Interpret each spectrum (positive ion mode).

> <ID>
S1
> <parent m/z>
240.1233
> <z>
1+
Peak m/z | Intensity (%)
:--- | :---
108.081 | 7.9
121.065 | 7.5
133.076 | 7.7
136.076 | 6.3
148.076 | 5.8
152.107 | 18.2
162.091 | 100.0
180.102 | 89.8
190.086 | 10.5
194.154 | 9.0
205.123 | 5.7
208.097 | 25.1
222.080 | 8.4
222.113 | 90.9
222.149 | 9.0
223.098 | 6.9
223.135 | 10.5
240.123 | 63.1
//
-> Composition C12H18NO4+; not identified further. Confidence 1.00. Elutes at 4.8 min.
Assigned peaks: m/z 240.123 C12H18NO4+ precursor | m/z 222.113 C12H16NO3+ loss of H2O | m/z 208.097 C11H14NO3+ loss of CH4O | m/z 190.086 C11H12NO2+ loss of CH6O2 | m/z 180.102 C10H14NO2+ loss of C2H4O2 | m/z 162.091 C10H12NO+ loss of C2H6O3 | m/z 152.107 C9H14NO+ loss of C3H4O3 | m/z 148.076 C9H10NO+ loss of C3H8O3 | m/z 136.076 C8H10NO+ | m/z 121.065 C8H9O+ | m/z 108.081 C7H10N+

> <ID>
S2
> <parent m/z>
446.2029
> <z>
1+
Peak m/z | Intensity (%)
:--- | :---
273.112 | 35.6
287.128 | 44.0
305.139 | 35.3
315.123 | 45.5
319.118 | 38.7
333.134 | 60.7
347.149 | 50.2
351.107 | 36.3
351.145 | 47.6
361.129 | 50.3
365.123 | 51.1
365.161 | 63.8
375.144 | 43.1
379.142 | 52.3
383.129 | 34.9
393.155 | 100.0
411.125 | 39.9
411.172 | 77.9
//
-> Composition C20H32NO10+; not identified further. Confidence 0.97. Elutes at 4.9 min.
Assigned peaks: m/z 393.155 C20H25O8+ loss of 2 H2O + NH3 | m/z 375.144 C20H23O7+ loss of H9NO3 | m/z 365.161 C19H25O7+ loss of CH7NO3 | m/z 365.123 C18H21O8+ loss of C2H11NO2 | m/z 361.129 C19H21O7+ loss of CH11NO3 | m/z 351.145 C18H23O7+ loss of C2H9NO3 | m/z 351.107 C17H19O8+ loss of C3H13NO2 | m/z 347.149 C19H23O6+ loss of CH9NO4 | m/z 333.134 C18H21O6+ | m/z 319.118 C17H19O6+ | m/z 315.123 C18H19O5+ | m/z 305.139 C17H21O5+ | m/z 287.128 C17H19O4+

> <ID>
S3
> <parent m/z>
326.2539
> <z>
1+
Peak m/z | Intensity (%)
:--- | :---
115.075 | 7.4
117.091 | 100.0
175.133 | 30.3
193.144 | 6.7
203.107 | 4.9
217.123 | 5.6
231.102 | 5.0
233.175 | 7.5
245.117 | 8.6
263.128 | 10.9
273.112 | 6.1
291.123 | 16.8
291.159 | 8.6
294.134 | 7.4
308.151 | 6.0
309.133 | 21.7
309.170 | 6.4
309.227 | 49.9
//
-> Likely formula C15H32O6 ([M+NH4]+, ion C15H36NO6+). Confidence 0.99. Elutes at 5.4 min.
Assigned peaks: m/z 309.227 C15H33O6+ loss of NH3 | m/z 233.175 C12H25O4+ loss of C3H11NO2 | m/z 193.144 C9H21O4+ | m/z 175.133 C9H19O3+ | m/z 117.091 C6H13O2+ | m/z 115.075 C6H11O2+

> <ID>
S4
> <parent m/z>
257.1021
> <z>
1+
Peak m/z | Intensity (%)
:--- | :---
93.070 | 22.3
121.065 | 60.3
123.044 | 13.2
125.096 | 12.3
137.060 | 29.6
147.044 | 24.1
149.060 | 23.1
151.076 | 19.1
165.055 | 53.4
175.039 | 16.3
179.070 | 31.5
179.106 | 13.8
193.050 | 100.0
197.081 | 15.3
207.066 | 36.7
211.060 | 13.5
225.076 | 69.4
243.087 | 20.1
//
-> Likely formula C12H16O6 ([M+H]+, ion C12H17O6+). Confidence 0.99. Elutes at 5.5 min.
Assigned peaks: m/z 243.087 C11H15O6+ loss of CH2 | m/z 225.076 C11H13O5+ loss of CH4O | m/z 211.060 C10H11O5+ loss of C2H6O | m/z 207.066 C11H11O4+ loss of CH6O2 | m/z 197.081 C10H13O4+ loss of C2H4O2 | m/z 193.050 C10H9O4+ loss of C2H8O2 | m/z 179.106 C11H15O2+ loss of CH2O4 | m/z 179.070 C10H11O3+ loss of C2H6O3 | m/z 175.039 C10H7O3+ loss of C2H10O3 | m/z 165.055 C9H9O3+ loss of C3H8O3 | m/z 151.076 C9H11O2+ | m/z 149.060 C9H9O2+ | m/z 147.044 C9H7O2+ | m/z 137.060 C8H9O2+ | m/z 125.096 C8H13O+ | m/z 123.044 C7H7O2+ | m/z 121.065 C8H9O+ | m/z 93.070 C7H9+

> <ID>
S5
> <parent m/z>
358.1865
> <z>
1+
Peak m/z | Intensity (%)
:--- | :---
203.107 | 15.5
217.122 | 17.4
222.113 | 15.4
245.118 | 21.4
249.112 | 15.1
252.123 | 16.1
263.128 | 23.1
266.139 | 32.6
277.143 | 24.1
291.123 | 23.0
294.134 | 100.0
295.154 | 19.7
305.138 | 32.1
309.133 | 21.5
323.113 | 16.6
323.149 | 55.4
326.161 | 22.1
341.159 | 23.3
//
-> Composition C17H28NO7+; not identified further. Confidence 1.00. Elutes at 5.8 min.
Assigned peaks: m/z 341.159 C17H25O7+ loss of NH3 | m/z 326.161 C16H24NO6+ loss of CH4O | m/z 323.149 C17H23O6+ loss of H2O + NH3 | m/z 309.133 C16H21O6+ loss of CH7NO | m/z 305.138 C17H21O5+ loss of 2 H2O + NH3 | m/z 295.154 C16H23O5+ loss of CH5NO2 | m/z 294.134 C15H20NO5+ loss of C2H8O2 | m/z 291.123 C16H19O5+ loss of CH9NO2 | m/z 277.143 C16H21O4+ loss of CH7NO3 | m/z 266.139 C14H20NO4+ loss of C3H8O3 | m/z 263.128 C15H19O4+ loss of C2H9NO3 | m/z 252.123 C13H18NO4+ | m/z 249.112 C14H17O4+ | m/z 245.118 C15H17O3+ | m/z 222.113 C12H16NO3+ | m/z 217.122 C14H17O2+

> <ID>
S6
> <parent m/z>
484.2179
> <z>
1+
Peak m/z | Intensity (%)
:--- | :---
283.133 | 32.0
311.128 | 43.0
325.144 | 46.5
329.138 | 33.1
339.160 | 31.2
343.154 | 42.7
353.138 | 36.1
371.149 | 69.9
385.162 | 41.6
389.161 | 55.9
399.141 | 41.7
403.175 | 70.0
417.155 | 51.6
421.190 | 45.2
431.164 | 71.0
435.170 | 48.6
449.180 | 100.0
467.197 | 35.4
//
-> Composition C23H34NO10+; not identified further. Confidence 0.95. Elutes at 6.0 min.
Assigned peaks: m/z 449.180 C23H29O9+ loss of H2O + NH3 | m/z 417.155 C22H25O8+ loss of CH9NO2 | m/z 403.175 C22H27O7+ loss of CH7NO3 | m/z 389.161 C21H25O7+ loss of C2H9NO3 | m/z 371.149 C21H23O6+ | m/z 353.138 C21H21O5+ | m/z 343.154 C20H23O5+ | m/z 339.160 C21H23O4+ | m/z 325.144 C20H21O4+

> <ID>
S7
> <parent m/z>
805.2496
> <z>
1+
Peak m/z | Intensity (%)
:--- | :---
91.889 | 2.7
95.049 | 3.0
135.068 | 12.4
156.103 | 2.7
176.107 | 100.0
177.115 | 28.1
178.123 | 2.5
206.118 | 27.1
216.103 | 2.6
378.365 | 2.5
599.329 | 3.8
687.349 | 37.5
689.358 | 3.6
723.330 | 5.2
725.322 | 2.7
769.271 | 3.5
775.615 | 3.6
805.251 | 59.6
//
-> Unknown. Elutes at 6.6 min.

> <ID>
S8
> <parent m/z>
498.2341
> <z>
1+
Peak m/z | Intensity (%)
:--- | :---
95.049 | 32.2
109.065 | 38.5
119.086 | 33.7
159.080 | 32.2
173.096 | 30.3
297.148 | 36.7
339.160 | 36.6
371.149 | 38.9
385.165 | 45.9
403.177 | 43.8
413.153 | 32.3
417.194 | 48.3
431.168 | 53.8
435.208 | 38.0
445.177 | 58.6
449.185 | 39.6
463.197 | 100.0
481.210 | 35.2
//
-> Composition C24H36NO10+; not identified further. Confidence 1.00. Elutes at 6.7 min.
Assigned peaks: m/z 463.197 C24H31O9+ loss of H2O + NH3 | m/z 385.165 C22H25O6+ | m/z 371.149 C21H23O6+ | m/z 339.160 C21H23O4+ | m/z 173.096 C12H13O+ | m/z 159.080 C11H11O+ | m/z 119.086 C9H11+ | m/z 109.065 C7H9O+ | m/z 95.049 C6H7O+

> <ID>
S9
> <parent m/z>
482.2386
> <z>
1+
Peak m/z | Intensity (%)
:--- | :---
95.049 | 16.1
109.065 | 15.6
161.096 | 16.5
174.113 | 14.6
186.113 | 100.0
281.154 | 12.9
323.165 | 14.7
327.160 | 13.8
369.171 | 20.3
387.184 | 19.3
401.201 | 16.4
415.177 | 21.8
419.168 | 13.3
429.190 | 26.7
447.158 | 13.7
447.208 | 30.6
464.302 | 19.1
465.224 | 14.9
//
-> Composition C24H36NO9+; not identified further. Confidence 0.97. Elutes at 6.7 min.
Assigned peaks: m/z 369.171 C22H25O5+ | m/z 323.165 C21H23O3+ | m/z 186.113 C9H16NO3+ | m/z 174.113 C8H16NO3+ | m/z 161.096 C11H13O+ | m/z 109.065 C7H9O+ | m/z 95.049 C6H7O+

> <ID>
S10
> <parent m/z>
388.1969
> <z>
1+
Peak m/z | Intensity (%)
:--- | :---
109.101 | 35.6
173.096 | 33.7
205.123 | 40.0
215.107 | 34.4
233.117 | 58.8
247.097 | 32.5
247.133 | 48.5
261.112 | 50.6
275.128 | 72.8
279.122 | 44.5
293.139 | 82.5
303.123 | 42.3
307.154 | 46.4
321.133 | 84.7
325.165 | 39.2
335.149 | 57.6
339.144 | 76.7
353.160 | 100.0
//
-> Likely formula C18H26O8 ([M+NH4]+, ion C18H30NO8+). Confidence 0.95. Elutes at 6.8 min.
Assigned peaks: m/z 353.160 C18H25O7+ loss of H2O + NH3 | m/z 339.144 C17H23O7+ loss of CH7NO | m/z 335.149 C18H23O6+ loss of 2 H2O + NH3 | m/z 325.165 C17H25O6+ loss of CH5NO2 | m/z 321.133 C17H21O6+ loss of CH9NO2 | m/z 307.154 C17H23O5+ loss of CH7NO3 | m/z 303.123 C17H19O5+ loss of CH11NO3 | m/z 293.139 C16H21O5+ loss of C2H9NO3 | m/z 279.122 C15H19O5+ | m/z 275.128 C16H19O4+ | m/z 261.112 C15H17O4+ | m/z 247.133 C15H19O3+ | m/z 205.123 C13H17O2+ | m/z 173.096 C12H13O+ | m/z 109.101 C8H13+

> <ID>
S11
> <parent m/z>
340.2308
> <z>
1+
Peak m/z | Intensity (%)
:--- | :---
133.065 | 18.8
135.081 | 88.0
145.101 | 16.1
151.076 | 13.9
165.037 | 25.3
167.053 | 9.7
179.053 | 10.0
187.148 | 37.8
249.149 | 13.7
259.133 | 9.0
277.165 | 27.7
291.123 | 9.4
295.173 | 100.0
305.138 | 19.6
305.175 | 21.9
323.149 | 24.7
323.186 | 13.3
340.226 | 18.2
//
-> Composition C19H34NO2S+; not identified further. Confidence 0.91. Elutes at 6.9 min.
Assigned peaks: m/z 295.173 C17H27O2S+ loss of C2H7N | m/z 187.148 C14H19+ | m/z 179.053 C10H11OS+ | m/z 167.053 C9H11OS+ | m/z 165.037 C9H9OS+ | m/z 151.076 C9H11O2+ | m/z 145.101 C11H13+ | m/z 135.081 C9H11O+ | m/z 133.065 C9H9O+

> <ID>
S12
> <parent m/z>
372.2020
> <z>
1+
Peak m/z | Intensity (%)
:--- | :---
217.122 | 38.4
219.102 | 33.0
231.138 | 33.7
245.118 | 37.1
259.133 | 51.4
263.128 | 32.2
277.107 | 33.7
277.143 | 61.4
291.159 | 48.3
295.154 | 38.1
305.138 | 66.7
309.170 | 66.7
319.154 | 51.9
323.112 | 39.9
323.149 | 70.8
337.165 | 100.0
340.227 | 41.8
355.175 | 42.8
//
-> Likely formula C18H26O7 ([M+NH4]+, ion C18H30NO7+). Confidence 0.98. Elutes at 6.9 min.
Assigned peaks: m/z 355.175 C18H27O7+ loss of NH3 | m/z 337.165 C18H25O6+ loss of H2O + NH3 | m/z 323.149 C17H23O6+ loss of CH7NO | m/z 319.154 C18H23O5+ loss of 2 H2O + NH3 | m/z 309.170 C17H25O5+ loss of CH5NO2 | m/z 305.138 C17H21O5+ loss of CH9NO2 | m/z 295.154 C16H23O5+ loss of C2H7NO2 | m/z 291.159 C17H23O4+ loss of CH7NO3 | m/z 277.143 C16H21O4+ loss of C2H9NO3 | m/z 277.107 C15H17O5+ loss of C3H13NO2 | m/z 263.128 C15H19O4+ | m/z 259.133 C16H19O3+ | m/z 245.118 C15H17O3+ | m/z 231.138 C15H19O2+

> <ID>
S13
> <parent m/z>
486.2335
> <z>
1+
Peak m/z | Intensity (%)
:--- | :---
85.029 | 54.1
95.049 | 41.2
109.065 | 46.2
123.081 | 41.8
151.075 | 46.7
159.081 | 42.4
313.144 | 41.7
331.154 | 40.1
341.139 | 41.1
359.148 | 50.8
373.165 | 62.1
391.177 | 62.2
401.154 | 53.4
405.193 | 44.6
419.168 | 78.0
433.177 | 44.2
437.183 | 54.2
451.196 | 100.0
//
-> Likely formula C23H32O10 ([M+NH4]+, ion C23H36NO10+). Confidence 0.95. Elutes at 7.1 min.
Assigned peaks: m/z 451.196 C23H31O9+ loss of H2O + NH3 | m/z 373.165 C21H25O6+ | m/z 359.148 C20H23O6+ | m/z 341.139 C20H21O5+ | m/z 159.081 C11H11O+ | m/z 151.075 C9H11O2+ | m/z 123.081 C8H11O+ | m/z 109.065 C7H9O+ | m/z 95.049 C6H7O+ | m/z 85.029 C4H5O2+

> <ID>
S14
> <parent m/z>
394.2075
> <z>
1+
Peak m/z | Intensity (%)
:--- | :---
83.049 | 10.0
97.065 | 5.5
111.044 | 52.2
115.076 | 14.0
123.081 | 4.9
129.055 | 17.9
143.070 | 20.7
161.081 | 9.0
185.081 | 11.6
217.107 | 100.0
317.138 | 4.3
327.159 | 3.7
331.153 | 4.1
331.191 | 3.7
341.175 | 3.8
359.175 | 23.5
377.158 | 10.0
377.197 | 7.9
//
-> Likely formula C17H28O9 ([M+NH4]+, ion C17H32NO9+). Confidence 0.99. Elutes at 7.2 min.
Assigned peaks: m/z 217.107 C10H17O5+ | m/z 185.081 C9H13O4+ | m/z 161.081 C7H13O4+ | m/z 143.070 C7H11O3+ | m/z 129.055 C6H9O3+ | m/z 123.081 C8H11O+ | m/z 115.076 C6H11O2+ | m/z 111.044 C6H7O2+ | m/z 97.065 C6H9O+ | m/z 83.049 C5H7O+

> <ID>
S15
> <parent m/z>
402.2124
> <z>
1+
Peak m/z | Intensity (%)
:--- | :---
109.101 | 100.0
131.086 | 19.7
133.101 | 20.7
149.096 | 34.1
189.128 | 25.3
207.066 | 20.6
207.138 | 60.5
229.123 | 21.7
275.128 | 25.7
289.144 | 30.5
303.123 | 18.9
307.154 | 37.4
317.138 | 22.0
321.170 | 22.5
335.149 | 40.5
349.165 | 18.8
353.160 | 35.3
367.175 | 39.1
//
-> Likely formula C19H28O8 ([M+NH4]+, ion C19H32NO8+). Confidence 1.00. Elutes at 7.2 min.
Chance of each structure for C19H28O8 [M+NH4]+: Artesunate, CC1CCC2C(C)C(OC(=O)CCC(=O)O)OC3OC4(C)CCC1C32OO4 14% | COC(=O)CC1OC2CC3OC4CC(=O)OC4CCC3OC2(C)CC1(C)O 6% | other 80%
Assigned peaks: m/z 367.175 C19H27O7+ loss of H2O + NH3 | m/z 353.160 C18H25O7+ loss of CH7NO | m/z 349.165 C19H25O6+ loss of 2 H2O + NH3 | m/z 335.149 C18H23O6+ loss of CH9NO2 | m/z 321.170 C18H25O5+ loss of CH7NO3 | m/z 317.138 C18H21O5+ loss of CH11NO3 | m/z 307.154 C17H23O5+ loss of C2H9NO3 | m/z 303.123 C17H19O5+ loss of C2H13NO3 | m/z 289.144 C17H21O4+ | m/z 275.128 C16H19O4+ | m/z 207.138 C13H19O2+ | m/z 207.066 C11H11O4+ | m/z 189.128 C13H17O+ | m/z 149.096 C10H13O+ | m/z 133.101 C10H13+ | m/z 131.086 C10H11+ | m/z 109.101 C8H13+

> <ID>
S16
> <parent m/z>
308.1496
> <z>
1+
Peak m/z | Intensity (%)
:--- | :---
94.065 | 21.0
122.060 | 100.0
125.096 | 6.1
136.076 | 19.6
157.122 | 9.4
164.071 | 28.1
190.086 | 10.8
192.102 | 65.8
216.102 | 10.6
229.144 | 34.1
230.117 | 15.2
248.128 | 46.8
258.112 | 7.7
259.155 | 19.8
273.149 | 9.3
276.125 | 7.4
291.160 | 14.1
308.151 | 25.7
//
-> Composition C16H22NO5+; not identified further. Confidence 1.00. Elutes at 7.3 min.
Assigned peaks: m/z 308.151 C16H22NO5+ precursor | m/z 258.112 C15H16NO3+ loss of CH6O2 | m/z 248.128 C14H18NO3+ loss of C2H4O2 | m/z 230.117 C14H16NO2+ loss of C2H6O3 | m/z 216.102 C13H14NO2+ loss of C3H8O3 | m/z 192.102 C11H14NO2+ | m/z 190.086 C11H12NO2+ | m/z 164.071 C9H10NO2+ | m/z 157.122 C9H17O2+ | m/z 136.076 C8H10NO+ | m/z 125.096 C8H13O+ | m/z 122.060 C7H8NO+ | m/z 94.065 C6H8N+

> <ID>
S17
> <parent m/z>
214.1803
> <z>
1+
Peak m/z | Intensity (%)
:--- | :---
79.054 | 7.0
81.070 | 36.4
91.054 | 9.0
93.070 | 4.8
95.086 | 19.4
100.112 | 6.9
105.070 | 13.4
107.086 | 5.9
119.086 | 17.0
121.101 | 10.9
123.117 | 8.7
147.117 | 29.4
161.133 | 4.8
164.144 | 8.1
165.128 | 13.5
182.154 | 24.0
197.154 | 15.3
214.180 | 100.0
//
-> Composition C12H24NO2+; not identified further. Confidence 1.00. Elutes at 7.5 min.
Assigned peaks: m/z 214.180 C12H24NO2+ precursor | m/z 197.154 C12H21O2+ loss of NH3 | m/z 182.154 C11H20NO+ loss of CH4O | m/z 165.128 C11H17O+ loss of CH7NO | m/z 164.144 C11H18N+ loss of CH6O2 | m/z 161.133 C12H17+ loss of 2 H2O + NH3 | m/z 147.117 C11H15+ loss of CH9NO2 | m/z 123.117 C9H15+ loss of C3H9NO2 | m/z 121.101 C9H13+ loss of C3H11NO2 | m/z 119.086 C9H11+ loss of C3H13NO2 | m/z 107.086 C8H11+ | m/z 105.070 C8H9+ | m/z 100.112 C6H14N+ | m/z 95.086 C7H11+ | m/z 93.070 C7H9+ | m/z 91.054 C7H7+ | m/z 81.070 C6H9+ | m/z 79.054 C6H7+

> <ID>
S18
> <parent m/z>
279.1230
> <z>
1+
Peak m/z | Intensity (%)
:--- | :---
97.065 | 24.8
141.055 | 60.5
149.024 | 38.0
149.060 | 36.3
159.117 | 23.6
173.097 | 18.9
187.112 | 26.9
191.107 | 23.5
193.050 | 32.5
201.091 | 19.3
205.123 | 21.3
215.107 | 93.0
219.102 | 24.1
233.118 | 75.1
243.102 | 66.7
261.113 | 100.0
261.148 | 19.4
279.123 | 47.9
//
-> Composition C15H19O5+; not identified further. Confidence 1.00. Elutes at 7.6 min.
Assigned peaks: m/z 279.123 C15H19O5+ precursor | m/z 261.113 C15H17O4+ loss of H2O | m/z 243.102 C15H15O3+ loss of 2 H2O | m/z 233.118 C14H17O3+ loss of CH2O2 | m/z 219.102 C13H15O3+ loss of C2H4O2 | m/z 215.107 C14H15O2+ loss of CH2O2 + H2O | m/z 205.123 C13H17O2+ loss of C2H2O3 | m/z 201.091 C13H13O2+ loss of C2H6O3 | m/z 193.050 C10H9O4+ loss of C5H10O | m/z 191.107 C12H15O2+ loss of C3H4O3 | m/z 187.112 C13H15O+ loss of C2H4O4 | m/z 173.097 C12H13O+ | m/z 159.117 C12H15+ | m/z 149.060 C9H9O2+ | m/z 149.024 C8H5O3+ | m/z 141.055 C7H9O3+ | m/z 97.065 C6H9O+

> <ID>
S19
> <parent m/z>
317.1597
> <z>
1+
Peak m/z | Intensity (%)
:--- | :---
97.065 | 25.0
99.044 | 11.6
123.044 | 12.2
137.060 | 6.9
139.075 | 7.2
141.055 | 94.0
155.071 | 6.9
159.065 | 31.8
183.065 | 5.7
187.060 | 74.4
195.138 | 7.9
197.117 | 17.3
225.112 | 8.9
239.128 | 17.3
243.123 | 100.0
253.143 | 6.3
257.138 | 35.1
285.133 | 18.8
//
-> Likely formula C15H24O7 ([M+H]+, ion C15H25O7+). Confidence 0.90. Elutes at 7.7 min.
Assigned peaks: m/z 285.133 C14H21O6+ loss of CH4O | m/z 257.138 C13H21O5+ loss of C2H4O2 | m/z 253.143 C14H21O4+ loss of CH2O2 + H2O | m/z 243.123 C12H19O5+ loss of C3H6O2 | m/z 239.128 C13H19O4+ loss of C2H6O3 | m/z 225.112 C12H17O4+ loss of C3H8O3 | m/z 197.117 C11H17O3+ | m/z 195.138 C12H19O2+ | m/z 187.060 C8H11O5+ | m/z 183.065 C9H11O4+ | m/z 159.065 C7H11O4+ | m/z 155.071 C8H11O3+ | m/z 141.055 C7H9O3+ | m/z 139.075 C8H11O2+ | m/z 137.060 C8H9O2+ | m/z 123.044 C7H7O2+ | m/z 99.044 C5H7O2+ | m/z 97.065 C6H9O+

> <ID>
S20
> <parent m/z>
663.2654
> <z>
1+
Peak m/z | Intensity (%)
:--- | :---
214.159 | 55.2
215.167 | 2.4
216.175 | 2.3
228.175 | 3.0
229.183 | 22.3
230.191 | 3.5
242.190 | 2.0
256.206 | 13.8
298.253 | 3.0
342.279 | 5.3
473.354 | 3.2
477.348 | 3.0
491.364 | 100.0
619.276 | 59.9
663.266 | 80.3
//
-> Unassigned. Elutes at 7.7 min.

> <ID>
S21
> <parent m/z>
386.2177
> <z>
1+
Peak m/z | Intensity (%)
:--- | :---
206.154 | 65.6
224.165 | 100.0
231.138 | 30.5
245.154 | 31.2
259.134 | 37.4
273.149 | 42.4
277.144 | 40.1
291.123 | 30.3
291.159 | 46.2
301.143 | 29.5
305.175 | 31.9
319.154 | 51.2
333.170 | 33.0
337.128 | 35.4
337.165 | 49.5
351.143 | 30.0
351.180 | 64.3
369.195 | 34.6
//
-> Composition C19H32NO7+; not identified further. Confidence 0.97. Elutes at 7.7 min.
Assigned peaks: m/z 351.180 C19H27O6+ loss of H2O + NH3 | m/z 337.165 C18H25O6+ loss of CH7NO | m/z 333.170 C19H25O5+ loss of 2 H2O + NH3 | m/z 319.154 C18H23O5+ loss of CH9NO2 | m/z 305.175 C18H25O4+ loss of CH7NO3 | m/z 301.143 C18H21O4+ loss of CH11NO3 | m/z 291.159 C17H23O4+ loss of C2H9NO3 | m/z 291.123 C16H19O5+ loss of C3H13NO2 | m/z 277.144 C16H21O4+ | m/z 273.149 C17H21O3+ | m/z 259.134 C16H19O3+ | m/z 245.154 C16H21O2+ | m/z 224.165 C13H22NO2+ | m/z 206.154 C13H20NO+

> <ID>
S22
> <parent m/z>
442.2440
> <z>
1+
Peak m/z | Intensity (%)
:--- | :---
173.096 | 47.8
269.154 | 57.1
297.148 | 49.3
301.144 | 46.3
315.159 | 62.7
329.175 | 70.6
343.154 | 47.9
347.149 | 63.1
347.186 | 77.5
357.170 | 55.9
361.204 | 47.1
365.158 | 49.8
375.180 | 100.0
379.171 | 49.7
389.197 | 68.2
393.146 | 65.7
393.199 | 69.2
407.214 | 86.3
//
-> Likely formula C22H32O8 ([M+NH4]+, ion C22H36NO8+). Confidence 0.96. Elutes at 7.8 min.
Assigned peaks: m/z 389.197 C22H29O6+ loss of 2 H2O + NH3 | m/z 375.180 C21H27O6+ loss of CH9NO2 | m/z 357.170 C21H25O5+ loss of CH11NO3 | m/z 347.186 C20H27O5+ loss of C2H9NO3 | m/z 347.149 C19H23O6+ loss of C3H13NO2 | m/z 343.154 C20H23O5+ loss of C2H13NO3 | m/z 329.175 C20H25O4+ | m/z 315.159 C19H23O4+ | m/z 297.148 C19H21O3+ | m/z 173.096 C12H13O+

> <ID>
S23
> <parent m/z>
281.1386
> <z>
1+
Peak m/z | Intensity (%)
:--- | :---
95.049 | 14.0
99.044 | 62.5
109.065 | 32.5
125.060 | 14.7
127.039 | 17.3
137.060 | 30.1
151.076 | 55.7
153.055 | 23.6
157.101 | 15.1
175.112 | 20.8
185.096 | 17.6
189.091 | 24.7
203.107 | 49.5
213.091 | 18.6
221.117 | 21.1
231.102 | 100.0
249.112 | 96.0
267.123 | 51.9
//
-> Likely formula C15H20O5 ([M+H]+, ion C15H21O5+). Confidence 0.89. Elutes at 7.9 min.
Assigned peaks: m/z 267.123 C14H19O5+ loss of CH2 | m/z 249.112 C14H17O4+ loss of CH4O | m/z 231.102 C14H15O3+ loss of CH6O2 | m/z 221.117 C13H17O3+ loss of C2H4O2 | m/z 213.091 C14H13O2+ loss of CH8O3 | m/z 203.107 C13H15O2+ loss of C2H6O3 | m/z 189.091 C12H13O2+ loss of C3H8O3 | m/z 185.096 C13H13O+ loss of C2H8O4 | m/z 175.112 C12H15O+ | m/z 157.101 C12H13+ | m/z 153.055 C8H9O3+ | m/z 151.076 C9H11O2+ | m/z 137.060 C8H9O2+ | m/z 127.039 C6H7O3+ | m/z 125.060 C7H9O2+ | m/z 109.065 C7H9O+ | m/z 99.044 C5H7O2+ | m/z 95.049 C6H7O+

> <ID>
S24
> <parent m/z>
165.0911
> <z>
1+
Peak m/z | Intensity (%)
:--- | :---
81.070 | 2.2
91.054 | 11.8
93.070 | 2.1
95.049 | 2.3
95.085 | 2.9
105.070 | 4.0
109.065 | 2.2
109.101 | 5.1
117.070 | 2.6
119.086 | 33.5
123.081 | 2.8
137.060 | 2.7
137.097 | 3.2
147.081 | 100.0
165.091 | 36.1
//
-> Composition C10H13O2+; not identified further. Confidence 1.00. Elutes at 8.0 min.
Assigned peaks: m/z 165.091 C10H13O2+ precursor | m/z 147.081 C10H11O+ loss of H2O | m/z 119.086 C9H11+ loss of CH2O2 | m/z 109.101 C8H13+ loss of C2O2 | m/z 105.070 C8H9+ loss of C2H4O2 | m/z 91.054 C7H7+ loss of C3H6O2

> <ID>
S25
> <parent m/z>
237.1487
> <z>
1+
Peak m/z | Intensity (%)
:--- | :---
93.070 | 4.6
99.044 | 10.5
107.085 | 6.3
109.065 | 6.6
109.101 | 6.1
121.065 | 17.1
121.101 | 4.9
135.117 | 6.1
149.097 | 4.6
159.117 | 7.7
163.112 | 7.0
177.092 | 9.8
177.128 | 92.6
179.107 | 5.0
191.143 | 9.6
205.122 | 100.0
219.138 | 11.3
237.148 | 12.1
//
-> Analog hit: Methyl jasmonate | CCC=CCC1C(=O)CCC1CC(=O)OC | [M+H]+ | delta +12.0000 | +C. That gives C14H20O3 ([M+H]+). The scaffold is a hypothesis. Elutes at 8.1 min.
Assigned peaks: m/z 237.148 C14H21O3+ precursor | m/z 219.138 C14H19O2+ loss of H2O | m/z 205.122 C13H17O2+ loss of CH4O | m/z 177.128 C12H17O+ loss of C2H4O2 | m/z 177.092 C11H13O2+ loss of C3H8O | m/z 163.112 C11H15O+ loss of C3H6O2 | m/z 159.117 C12H15+ loss of C2H6O3 | m/z 149.097 C10H13O+ loss of C4H8O2 | m/z 135.117 C10H15+ | m/z 121.101 C9H13+ | m/z 121.065 C8H9O+ | m/z 109.101 C8H13+ | m/z 109.065 C7H9O+ | m/z 107.085 C8H11+ | m/z 93.070 C7H9+

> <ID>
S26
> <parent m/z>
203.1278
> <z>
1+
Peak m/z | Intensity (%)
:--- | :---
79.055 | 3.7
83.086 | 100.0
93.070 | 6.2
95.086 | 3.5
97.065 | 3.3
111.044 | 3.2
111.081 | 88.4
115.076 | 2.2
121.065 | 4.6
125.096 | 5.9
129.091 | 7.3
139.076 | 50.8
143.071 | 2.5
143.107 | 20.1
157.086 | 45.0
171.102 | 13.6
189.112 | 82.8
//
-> Likely formula C10H18O4 ([M+H]+, ion C10H19O4+). Confidence 0.99. Elutes at 8.2 min.
Chance of each structure for C10H18O4 [M+H]+: 8-ethoxy-8-oxooctanoic acid, CCOC(=O)CCCCCCC(=O)O 18% | Dimethyl suberate, COC(=O)CCCCCCC(=O)OC 13% | Sebacic acid, O=C(O)CCCCCCCCC(=O)O 9% | COC(=O)CCCCCCCC(=O)O 8% | other 52%
Assigned peaks: m/z 189.112 C9H17O4+ loss of CH2 | m/z 171.102 C9H15O3+ loss of CH4O | m/z 157.086 C8H13O3+ loss of C2H6O | m/z 143.107 C8H15O2+ loss of C2H4O2 | m/z 139.076 C8H11O2+ loss of C2H8O2 | m/z 129.091 C7H13O2+ loss of C3H6O2 | m/z 125.096 C8H13O+ loss of C2H6O3 | m/z 121.065 C8H9O+ loss of C2H10O3 | m/z 111.081 C7H11O+ loss of C3H8O3 | m/z 93.070 C7H9+ | m/z 83.086 C6H11+

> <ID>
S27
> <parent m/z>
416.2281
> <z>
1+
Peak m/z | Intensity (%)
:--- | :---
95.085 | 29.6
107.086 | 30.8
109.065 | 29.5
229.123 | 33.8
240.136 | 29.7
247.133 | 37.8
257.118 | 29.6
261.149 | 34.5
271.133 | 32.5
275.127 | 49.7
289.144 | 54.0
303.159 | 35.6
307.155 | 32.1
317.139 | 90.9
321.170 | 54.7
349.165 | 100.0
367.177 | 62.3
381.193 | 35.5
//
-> Likely formula C20H30O8 ([M+NH4]+, ion C20H34NO8+). Confidence 0.94. Elutes at 8.3 min.
Assigned peaks: m/z 349.165 C19H25O6+ loss of CH9NO2 | m/z 321.170 C18H25O5+ loss of C2H9NO3 | m/z 317.139 C18H21O5+ loss of C2H13NO3 | m/z 307.155 C17H23O5+ | m/z 303.159 C18H23O4+ | m/z 289.144 C17H21O4+ | m/z 271.133 C17H19O3+ | m/z 240.136 C13H20O4+• | m/z 109.065 C7H9O+ | m/z 107.086 C8H11+ | m/z 95.085 C7H11+

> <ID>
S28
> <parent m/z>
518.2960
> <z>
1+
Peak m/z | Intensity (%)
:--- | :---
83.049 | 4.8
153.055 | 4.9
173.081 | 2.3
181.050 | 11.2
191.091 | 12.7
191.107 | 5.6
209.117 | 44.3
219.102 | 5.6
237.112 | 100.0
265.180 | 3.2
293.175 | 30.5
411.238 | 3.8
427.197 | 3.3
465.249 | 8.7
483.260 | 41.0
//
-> Likely formula C25H40O10 ([M+NH4]+, ion C25H44NO10+). Confidence 0.90. Elutes at 8.3 min.
Assigned peaks: m/z 483.260 C25H39O9+ loss of H2O + NH3 | m/z 465.249 C25H37O8+ loss of 2 H2O + NH3 | m/z 293.175 C17H25O4+ | m/z 237.112 C13H17O4+ | m/z 219.102 C13H15O3+ | m/z 209.117 C12H17O3+ | m/z 191.107 C12H15O2+ | m/z 191.091 C8H15O5+ | m/z 181.050 C9H9O4+ | m/z 153.055 C8H9O3+ | m/z 83.049 C5H7O+

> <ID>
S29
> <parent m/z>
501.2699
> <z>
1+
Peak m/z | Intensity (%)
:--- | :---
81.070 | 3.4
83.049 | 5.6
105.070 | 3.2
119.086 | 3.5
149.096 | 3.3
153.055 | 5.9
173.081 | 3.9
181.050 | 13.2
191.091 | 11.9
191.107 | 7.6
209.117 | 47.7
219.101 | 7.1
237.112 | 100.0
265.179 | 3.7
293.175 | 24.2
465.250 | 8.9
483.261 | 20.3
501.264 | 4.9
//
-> Tentative composition C25H41O10+. Confidence 0.84. Elutes at 8.3 min.
Assigned peaks: m/z 483.261 C25H39O9+ loss of H2O | m/z 465.250 C25H37O8+ loss of 2 H2O | m/z 293.175 C17H25O4+ | m/z 237.112 C13H17O4+ | m/z 219.101 C13H15O3+ | m/z 209.117 C12H17O3+ | m/z 191.107 C12H15O2+ | m/z 191.091 C8H15O5+ | m/z 181.050 C9H9O4+ | m/z 153.055 C8H9O3+ | m/z 83.049 C5H7O+

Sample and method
Source given for the study: Ocean Environmental Samples
Mass spectrometer: Q Exactive
Method: Q Exactive LC-MS
Project: 220420 PlumesBlooms EnvMetabOrbi
Tags: Ocean
